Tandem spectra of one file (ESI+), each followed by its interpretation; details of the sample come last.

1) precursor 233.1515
121.064 → 12 <C8H9O+>; 149.059 → 45 <C9H9O2+>; 163.111 → 4 <C11H15O+>; 173.095 → 8 <C12H13O+>; 191.105 → 100 <C12H15O2+>; 201.100 → 7; 233.150 → 19 <C15H21O2+ precursor>
Result: Ion formula C15H21O2+; adduct and structure open. Eluted at 4.5 min.

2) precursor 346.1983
124.051 → 6; 135.079 → 14 <C9H11O+>; 137.059 → 21 <C8H9O2+>; 163.074 → 40 <C10H11O2+>; 165.090 → 100 <C10H13O2+>; 269.115 → 4; 287.125 → 7 <C17H19O4+>; 329.172 → 29 <C20H25O4+>
Result: Ion formula C20H28NO4+; adduct and structure open. Eluted at 4.2 min.

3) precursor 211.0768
91.054 → 13 <C7H7+>; 105.033 → 15 <C7H5O+>; 107.085 → 23 <C8H11+>; 109.100 → 14 <C8H13+>; 121.064 → 21 <C8H9O+>; 121.100 → 14 <C9H13+>; 123.043 → 17 <C7H7O2+>; 131.085 → 28 <C10H11+>; 135.079 → 57 <C9H11O+>; 137.059 → 69 <C8H9O2+>; 147.079 → 15 <C10H11O+>; 149.059 → 13 <C9H9O2+>; 149.095 → 47 <C10H13O+>; 159.079 → 20 <C11H11O+>; 163.074 → 100 <C10H11O2+>; 164.082 → 25 <C10H12O2+•>; 165.072 → 14 <C10H13S+>; 165.090 → 92 <C10H13O2+>; 169.031 → 74 <C8H9O2S+>; 177.090 → 66 <C11H13O2+>; 193.067 → 21 <C11H13OS+>; 211.077 → 62 <C11H15O2S+ precursor>
Result: Ion formula C11H15O2S+; adduct and structure open. Eluted at 4.8 min.

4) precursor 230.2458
85.100 → 1 <C6H13+>; 91.053 → 1; 105.069 → 1; 130.085 → 1; 195.136 → 1; 212.236 → 6 <C14H30N+>; 230.246 → 100 <C14H32NO+ precursor>
Result: Ion formula C14H32NO+; adduct and structure open. Eluted at 4.0 min.
Possible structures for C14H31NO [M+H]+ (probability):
  14-aminotetradecan-1-ol, NCCCCCCCCCCCCCCO, p=11%
  12-(dimethylamino)dodecan-6-ol, CCCCCC(O)CCCCCCN(C)C, p=4%
  1-(dimethylamino)dodecan-2-ol, CCCCCCCCCCC(O)CN(C)C, p=4%
  other, p=81%

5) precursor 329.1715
123.043 → 5 <C7H7O2+>; 124.051 → 12 <C7H8O2+•>; 125.059 → 3; 135.079 → 21 <C9H11O+>; 137.059 → 38 <C8H9O2+>; 163.074 → 36 <C10H11O2+>; 165.090 → 100 <C10H13O2+>; 166.098 → 3; 269.115 → 4 <C17H17O3+>; 287.125 → 5 <C17H19O4+>; 329.172 → 6 <C20H25O4+ precursor>
Result: Ion formula C20H25O4+; adduct and structure open. May be an in-source fragment of scan 2. Eluted at 4.2 min.

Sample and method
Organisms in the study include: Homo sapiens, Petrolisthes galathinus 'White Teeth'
Instrument: Q Exactive
Preparation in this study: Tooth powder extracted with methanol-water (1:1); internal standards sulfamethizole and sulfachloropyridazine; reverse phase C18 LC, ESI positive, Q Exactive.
Run details: method: C18 reverse phase, ESI positive, Q Exactive; extract: methanol-water (1:1)
Project: phase2 1000 teeth
